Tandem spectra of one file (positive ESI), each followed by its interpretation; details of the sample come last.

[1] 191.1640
59.049,100 C3H7O+
105.963,20
57.070,17 C4H9+
144.102,17
131.930,16
101.059,16 C5H9O2+ (loss of C5H14O)
73.065,14 C4H9O+
149.953,8
157.050,7
146.081,6
100.075,5
174.055,4
145.104,4
69.033,4
97.028,3
60.053,3
83.049,3
93.070,3
150.026,2
85.028,2
113.940,2
172.096,2
Annotation?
C10H23O3+; most likely C10H22O3 as [M+H]+. No structure assigned. tR 127 s.
Candidates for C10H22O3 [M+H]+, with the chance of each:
  1-(1-butoxypropan-2-yloxy)propan-2-ol, CCCCOCC(C)OCC(C)O, p=0.07
  3-(3-butoxypropoxy)propan-1-ol, CCCCOCCCOCCCO (in silico), p=0.07
  something else, p=0.86

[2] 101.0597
55.055,100 C4H7+ (loss of CH2O2)
83.049,99 C5H7O+ (loss of H2O)
59.049,87 C3H7O+ (loss of C2H2O)
101.060,74 precursor
56.965,49
83.085,29
70.013,27
74.096,26
58.065,16
53.039,14 C4H5+ (loss of CH4O2)
61.007,14
85.028,14 C4H5O2+ (loss of CH4)
59.060,13
74.060,7
60.044,7
56.058,6
61.029,5 C2H5O2+ (loss of C3H4)
84.044,4
56.050,4
79.996,4
71.049,4 C4H7O+ (loss of CH2O)
68.997,4
What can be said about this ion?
Composition C5H9O2+; not identified further. May be an in-source fragment. tR 128 s.

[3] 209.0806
177.054,100 C10H9O3+ (loss of CH4O)
149.060,72 C9H9O2+ (loss of C2H4O2)
121.065,63 C8H9O+ (loss of C3H4O3)
84.960,46
209.080,44 precursor
129.018,41 C5H5O4+ (loss of C6H8)
59.049,40 C3H7O+
191.070,31 C11H11O3+ (loss of H2O)
139.003,25
93.070,22 C7H9+
131.049,22 C9H7O+ (loss of C2H6O3)
55.018,18 C3H3O+
103.054,18 C8H7+
181.086,17 C10H13O3+ (loss of CO)
73.065,16 C4H9O+
101.060,16 C5H9O2+
151.039,14 C8H7O3+ (loss of C3H6O)
87.044,13 C4H7O2+
91.054,13 C7H7+
97.028,12 C5H5O2+
89.060,12 C4H9O2+
125.060,8 C7H9O2+ (loss of C4H4O2)
Best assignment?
Composition C11H13O4+; not identified further. tR 134 s.

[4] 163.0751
163.075,100 precursor
105.033,85 C7H5O+ (loss of C3H6O)
121.065,47 C8H9O+ (loss of C2H2O)
85.028,44 C4H5O2+ (loss of C6H6)
89.060,32
57.070,27
103.039,25
55.055,23 C4H7+
69.033,22 C4H5O+ (loss of C6H6O)
84.960,22
145.065,22 C10H9O+ (loss of H2O)
127.075,20
131.049,17 C9H7O+ (loss of CH4O)
85.065,16
73.028,14 C3H5O2+ (loss of C7H6)
81.033,12 C5H5O+ (loss of C5H6O)
81.070,12 C6H9+ (loss of C4H2O2)
145.086,7
117.055,7
101.964,6
71.049,6 C4H7O+ (loss of C6H4O)
99.044,6 C5H7O2+ (loss of C5H4)
Best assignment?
Composition C10H11O2+; not identified further. tR 134 s.

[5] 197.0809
137.060,100 C8H9O2+ (loss of C2H4O2)
109.065,35 C7H9O+ (loss of C3H4O3)
165.054,22 C9H9O3+ (loss of CH4O)
133.028,15
91.054,10 C7H7+
197.080,8 precursor
81.070,6 C6H9+
138.063,5
119.049,4 C8H7O+ (loss of C2H6O3)
79.054,4 C6H7+
151.039,2
135.044,2 C8H7O2+ (loss of C2H6O2)
105.033,2
147.044,2
179.070,2
95.049,2 C6H7O+
166.058,2
110.068,1
167.070,1
107.049,1 C7H7O+ (loss of C3H6O3)
85.028,1
154.062,1
What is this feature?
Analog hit: 2,6-Dimethoxy-4-methylphenol | COc1cc(C)cc(OC)c1O | [M+H]+ | delta +27.9949 | +CO. Formula C10H12O4, [M+H]+. The formula is firmer than the structure. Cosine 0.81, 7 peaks. tR 138 s.

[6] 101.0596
55.055,100 C4H7+ (loss of CH2O2)
83.049,96 C5H7O+ (loss of H2O)
101.060,56 precursor
56.965,54
59.049,43 C3H7O+ (loss of C2H2O)
70.013,39
74.096,30
83.085,26
61.007,23
74.060,12
58.065,12
59.060,7
61.040,7
55.018,6 C3H3O+ (loss of C2H6O)
61.029,6 C2H5O2+ (loss of C3H4)
53.039,6 C4H5+ (loss of CH4O2)
85.028,6 C4H5O2+ (loss of CH4)
60.044,6
79.018,5
60.958,4
56.058,4
69.033,4
What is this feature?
Composition C5H9O2+; not identified further. May be an in-source fragment. tR 139 s.

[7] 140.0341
140.034,100 precursor
112.039,49 C5H6NO2+ (loss of CO)
122.024,27 C6H4NO2+ (loss of H2O)
95.085,7
83.049,6
98.961,6
111.044,5
95.049,4
97.065,4
81.070,3
93.070,3
67.054,3
94.029,3 C5H4NO+ (loss of CH2O2)
81.033,3 C5H5O+ (loss of CHNO2)
79.054,2
113.043,2
126.972,2
108.962,2
123.044,2
121.076,2
116.972,2
83.085,2
Identity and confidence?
C6H6NO3+; most likely C6H5NO3 as [M+H]+. No structure assigned. tR 141 s.
Candidates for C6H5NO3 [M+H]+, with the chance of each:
  5-Hydroxypicolinic acid, O=C(O)c1ccc(O)cn1, p=0.16
  2-oxo-3H-pyridine-6-carboxylic acid, O=C1CC=CC(C(=O)O)=N1, p=0.03
  something else, p=0.81

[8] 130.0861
84.081,100 C5H10N+ (loss of CH2O2)
130.086,59 precursor
75.026,19
73.065,11 C4H9O+ (loss of C2H3NO)
69.034,7 C4H5O+ (loss of C2H7NO)
113.963,7
84.044,7 C4H6NO+ (loss of C2H6O)
89.060,6 C4H9O2+ (loss of C2H3N)
88.076,6 C4H10NO+ (loss of C2H2O)
88.112,5
71.049,5 C4H7O+ (loss of C2H5NO)
85.028,5 C4H5O2+ (loss of C2H7N)
83.049,4 C5H7O+ (loss of CH5NO)
55.054,4 C4H7+ (loss of C2H5NO2)
85.084,4
67.054,4
83.085,4
69.070,4
111.033,3
57.034,3
109.028,3
111.985,2
What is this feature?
C6H12NO2+; most likely C6H11NO2 as [M+H]+. No structure assigned. tR 142 s.

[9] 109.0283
81.033,100 C5H5O+ (loss of CO)
109.028,30 precursor
53.039,27 C4H5+ (loss of C2O2)
67.054,5
82.037,3
72.937,2
81.070,2
51.023,2
89.002,1
78.999,1
56.965,1
80.044,1
Identity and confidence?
Composition C6H5O2+; not identified further. tR 144 s.

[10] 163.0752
163.075,100 precursor
105.033,89 C7H5O+ (loss of C3H6O)
89.060,47
121.065,45 C8H9O+ (loss of C2H2O)
84.960,32
57.070,30
145.064,24 C10H9O+ (loss of H2O)
85.028,23 C4H5O2+ (loss of C6H6)
103.039,15
55.054,15 C4H7+
73.028,15 C3H5O2+ (loss of C7H6)
61.028,14 C2H5O2+
101.964,14
83.085,13
117.069,12 C9H9+ (loss of CH2O2)
71.049,12 C4H7O+ (loss of C6H4O)
69.033,12 C4H5O+ (loss of C6H6O)
99.044,7 C5H7O2+ (loss of C5H4)
81.070,7 C6H9+ (loss of C4H2O2)
85.065,7
131.049,6 C9H7O+ (loss of CH4O)
73.065,6
Which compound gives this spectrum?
Composition C10H11O2+; not identified further. tR 145 s.

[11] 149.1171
73.065,100 C4H9O+ (loss of C3H8O2)
59.049,51 C3H7O+ (loss of C4H10O2)
121.028,27
132.003,18
105.033,8
130.966,8
104.008,7
131.930,6
122.019,6
131.049,4
121.039,4
73.028,4
87.044,4
89.940,3
90.903,3
74.068,3
93.033,3
113.963,3
65.038,3
96.033,2
113.940,2
121.101,2
Best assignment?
C7H17O3+; most likely C7H16O3 as [M+H]+. No structure assigned. tR 146 s.

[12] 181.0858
137.060,100 C8H9O2+ (loss of C2H4O)
151.075,27 C9H11O2+ (loss of CH2O)
119.049,22 C8H7O+ (loss of C2H6O2)
111.969,12
91.054,9 C7H7+ (loss of C3H6O3)
105.034,9 C7H5O+ (loss of C3H8O2)
85.028,8 C4H5O2+ (loss of C6H8O)
121.065,7 C8H9O+ (loss of C2H4O2)
131.049,7 C9H7O+ (loss of CH6O2)
139.963,7
81.034,7 C5H5O+
138.063,7
96.972,6
163.076,6 C10H11O2+ (loss of H2O)
112.966,6
123.044,6 C7H7O2+ (loss of C3H6O)
181.086,6 precursor
154.050,5
140.962,5
107.049,5 C7H7O+ (loss of C3H6O2)
145.929,4
149.023,4
Identity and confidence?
Composition C10H13O3+; not identified further. tR 150 s.
Candidates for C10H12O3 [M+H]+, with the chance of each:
  Coniferyl alcohol, COc1cc(C=CCO)ccc1O, p=0.12
  something else, p=0.88

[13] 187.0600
111.044,100 C6H7O2+ (loss of C2H4O3)
101.965,70
141.055,54 C7H9O3+ (loss of CH2O2)
119.975,43
100.957,34
169.050,32 C8H9O4+ (loss of H2O)
153.018,26 C7H5O4+ (loss of CH6O)
84.044,25
116.951,25
113.964,23
127.039,23 C6H7O3+ (loss of C2H4O2)
99.044,21 C5H7O2+ (loss of C3H4O3)
67.054,20 C5H7+
117.959,19
109.101,18
93.070,18
81.070,17 C6H9+
107.085,17
145.954,17
113.023,16 C5H5O3+ (loss of C3H6O2)
187.059,14 precursor
173.084,13
What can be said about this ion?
C8H11O5+; most likely C8H10O5 as [M+H]+. No structure assigned. tR 151 s.
Candidates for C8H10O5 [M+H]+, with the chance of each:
  4R-Talactone B, COC(=O)CC1=C(O)C(=O)OC1C, p=0.07
  COC(=O)CC1(OC)C=CC(=O)O1 (in silico), p=0.05
  something else, p=0.88

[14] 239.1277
105.033,100 C7H5O+
163.075,65 C10H11O2+ (loss of C3H8O2)
59.049,37 C3H7O+
89.060,27 C4H9O2+
73.028,16 C3H5O2+
91.054,13 C7H7+
133.086,7 C6H13O3+
221.083,6
140.046,6
95.049,5 C6H7O+
181.049,5 C9H9O4+ (loss of C4H10)
123.044,5 C7H7O2+
59.052,5
195.124,4
184.042,4
95.085,4 C7H11+
162.970,4
85.028,4
179.034,4
133.064,3
Best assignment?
C13H19O4+; most likely C13H18O4 as [M+H]+. No structure assigned. tR 152 s.
Candidates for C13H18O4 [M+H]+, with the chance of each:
  2-[2-(2-methoxyethoxy)ethoxy]-1-phenylethanone, COCCOCCOCC(=O)c1ccccc1, p=0.14
  1-(2-hydroxypropoxy)propan-2-yl benzoate, CC(O)COCC(C)OC(=O)c1ccccc1, p=0.09
  something else, p=0.77

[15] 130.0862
84.081,100 C5H10N+ (loss of CH2O2)
130.086,57 precursor
75.026,20
113.023,9
73.065,9 C4H9O+ (loss of C2H3NO)
69.034,8 C4H5O+ (loss of C2H7NO)
113.963,8
67.054,7 C5H7+ (loss of CH5NO2)
84.044,7 C4H6NO+ (loss of C2H6O)
85.028,6 C4H5O2+ (loss of C2H7N)
85.084,5
88.076,5 C4H10NO+ (loss of C2H2O)
83.049,5 C5H7O+ (loss of CH5NO)
89.060,4 C4H9O2+ (loss of C2H3N)
71.049,4
69.070,4
99.008,4
85.065,4
55.055,4
88.112,3
83.085,3
113.060,3
Which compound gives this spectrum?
C6H12NO2+; most likely C6H11NO2 as [M+H]+. No structure assigned. tR 153 s.

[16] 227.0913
103.075,100 C5H11O2+
167.070,89 C9H11O3+ (loss of C2H4O2)
59.049,61 C3H7O+
89.060,54 C4H9O2+
177.054,40 C10H9O3+ (loss of CH6O2)
209.138,31
149.059,25 C9H9O2+ (loss of C2H6O3)
113.964,23
133.086,22
121.064,13 C8H9O+
181.050,13 C9H9O4+ (loss of C2H6O)
145.930,12
209.081,11 C11H13O4+ (loss of H2O)
163.940,10
140.047,10
159.044,9 C10H7O2+ (loss of CH8O3)
131.049,9 C9H7O+ (loss of C2H8O4)
104.079,9
99.969,9
143.959,9
155.070,8 C8H11O3+ (loss of C3H4O2)
93.070,7 C7H9+
Identity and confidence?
C11H15O5+; most likely C11H14O5 as [M+H]+. No structure assigned. tR 153 s.

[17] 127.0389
109.028,100 C6H5O2+ (loss of H2O)
81.033,47 C5H5O+ (loss of CH2O2)
127.039,14 precursor
110.032,6
81.070,6
109.101,6
53.039,2
82.037,2
85.065,2
69.033,2
79.054,2
67.054,2
109.065,2
83.085,2
71.049,1
82.065,1
Identity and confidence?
Composition C6H7O3+; not identified further. May be an in-source fragment. tR 154 s.

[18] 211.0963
167.070,100 C9H11O3+ (loss of C2H4O)
149.060,45 C9H9O2+ (loss of C2H6O2)
181.086,43 C10H13O3+ (loss of CH2O)
121.065,15 C8H9O+ (loss of C3H6O3)
211.096,9 precursor
93.070,8 C7H9+
137.060,7 C8H9O2+ (loss of C3H6O2)
168.074,7
87.044,7 C4H7O2+
105.033,5 C7H5O+
161.060,4 C10H9O2+ (loss of CH6O2)
179.034,4
166.062,4
151.039,4
150.063,4
193.086,3
91.054,3
182.089,3
133.065,2
123.044,2
109.028,2
59.049,2
Annotation?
Composition C11H15O4+; not identified further. tR 155 s.

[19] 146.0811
146.081,100 precursor
100.076,91 C5H10NO+ (loss of CH2O2)
82.065,15 C5H8N+ (loss of CH2O2 + H2O)
85.065,15 C5H9O+ (loss of CH3NO2)
69.034,15 C4H5O+ (loss of C2H7NO2)
85.028,14 C4H5O2+ (loss of C2H7NO)
83.049,11 C5H7O+ (loss of CH5NO2)
128.951,7
128.071,7 C6H10NO2+ (loss of H2O)
105.954,6
99.044,6 C5H7O2+ (loss of CH5NO)
87.044,5 C4H7O2+ (loss of C2H5NO)
59.049,5 C3H7O+ (loss of C3H5NO2)
55.054,5 C4H7+ (loss of C2H5NO3)
96.961,4
81.070,4
104.008,4
101.060,4 C5H9O2+ (loss of CH3NO)
103.955,4
124.015,4
57.034,4 C3H5O+ (loss of C3H7NO2)
111.044,4 C6H7O2+ (loss of H2O + NH3)
Identity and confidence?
C6H12NO3+; most likely C6H11NO3 as [M+H]+. No structure assigned. tR 156 s.
Candidates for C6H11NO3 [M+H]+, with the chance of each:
  CN1CC(O)CC1C(=O)O, p=0.06
  O=C(O)C1CCC(O)CN1, p=0.06
  something else, p=0.88

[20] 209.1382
103.075,100 C5H11O2+
59.049,96 C3H7O+
89.060,53 C4H9O2+
149.060,40
121.065,39 C8H9O+ (loss of CH12O4)
177.054,36
87.044,26 C4H7O2+
93.070,19 C7H9+
133.086,14 C6H13O3+ (loss of C3H8O2)
191.070,12
84.960,12
103.054,10 C8H7+
181.086,9
131.049,8
129.018,6
101.060,6 C5H9O2+
55.018,6 C3H3O+
91.054,5 C7H7+
97.028,5 C5H5O2+
145.028,4
209.137,3 precursor
73.065,3
What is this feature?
C9H21O5+; most likely C9H20O5 as [M+H]+. No structure assigned. tR 157 s.
Candidates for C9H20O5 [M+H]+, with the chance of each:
  COCCOCCOCCOCCO, p=0.49
  something else, p=0.51

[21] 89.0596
61.029,100 C2H5O2+ (loss of C2H4)
72.044,12
56.965,10
89.060,7 precursor
70.065,7
72.081,2
What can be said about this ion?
Composition C4H9O2+; not identified further. May be an in-source fragment. tR 157 s.

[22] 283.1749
89.060,100 C4H9O2+ from *CCOCCO
133.086,40 C6H13O3+ from *CCOCCOCCO
221.985,25
241.950,7
198.969,5
161.096,5
175.075,4
177.113,4
83.049,3
72.937,3
Identity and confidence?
Hexaethylene glycol, OCCOCCOCCOCCOCCOCCO; C12H26O7, [M+H]+. No standard was run. Likely class: Organooxygen compounds. tR 158 s.
Candidates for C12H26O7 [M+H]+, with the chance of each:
  Hexaethylene glycol, OCCOCCOCCOCCOCCOCCO, p=0.91
  something else, p=0.09

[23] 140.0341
140.034,100 precursor
112.039,49 C5H6NO2+ (loss of CO)
122.024,25 C6H4NO2+ (loss of H2O)
95.085,11
98.961,8
93.070,8
95.049,6
111.044,6
79.054,6
81.070,5
97.065,5
109.028,5
67.054,5
83.049,4
126.972,4
81.033,3 C5H5O+ (loss of CHNO2)
116.972,3
108.961,3
69.070,3
94.029,3 C5H4NO+ (loss of CH2O2)
93.033,2
99.007,2 C4H3O3+ (loss of C2H3N)
Which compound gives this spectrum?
C6H6NO3+; most likely C6H5NO3 as [M+H]+. No structure assigned. tR 159 s.
Candidates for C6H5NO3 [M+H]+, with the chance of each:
  5-Hydroxypicolinic acid, O=C(O)c1ccc(O)cn1, p=0.16
  2-oxo-3H-pyridine-6-carboxylic acid, O=C1CC=CC(C(=O)O)=N1, p=0.03
  something else, p=0.81

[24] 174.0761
85.028,100 C4H5O2+ (loss of C3H7NO2)
69.033,93 C4H5O+
97.028,81 C5H5O2+ (loss of C2H7NO2)
115.039,41 C5H7O3+ (loss of C2H5NO)
174.076,36 precursor
139.075,28
132.003,26
84.044,26
109.101,21
67.054,19 C5H7+
132.081,17
111.044,17 C6H7O2+ (loss of CH5NO2)
157.049,17 C7H9O4+ (loss of NH3)
87.044,15 C4H7O2+ (loss of C3H5NO2)
155.070,15
97.065,14 C6H9O+ (loss of CH3NO3)
68.997,12 C3HO2+
83.049,8 C5H7O+ (loss of C2H5NO3)
82.065,8
93.070,8
79.054,8 C6H7+ (loss of CH5NO4)
81.070,8 C6H9+ (loss of CH3NO4)
Annotation?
Composition C7H12NO4+; not identified further. tR 159 s.

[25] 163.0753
163.075,100 precursor
105.033,94 C7H5O+ (loss of C3H6O)
121.065,40 C8H9O+ (loss of C2H2O)
89.059,40
84.960,38
57.070,28
131.049,27 C9H7O+ (loss of CH4O)
145.065,22 C10H9O+ (loss of H2O)
85.028,18 C4H5O2+ (loss of C6H6)
55.054,17 C4H7+
81.033,8 C5H5O+ (loss of C5H6O)
99.044,8 C5H7O2+ (loss of C5H4)
153.019,8
69.033,7 C4H5O+ (loss of C6H6O)
119.975,7
73.028,7 C3H5O2+ (loss of C7H6)
103.054,7 C8H7+ (loss of C2H4O2)
83.085,6
100.967,6
87.044,6 C4H7O2+ (loss of C6H4)
101.964,6
117.069,6 C9H9+ (loss of CH2O2)
Best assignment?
Composition C10H11O2+; not identified further. tR 159 s.

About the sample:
Listed for the study as a whole: Aspergillaceae sp., Meruliaceae sp.
Mass spectrometer: Q Exactive Plus
Extract: 50/50 methanol/water
Material: unwetted wood shavings
Study: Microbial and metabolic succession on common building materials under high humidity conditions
Keywords: metabolomics, built environment, wood
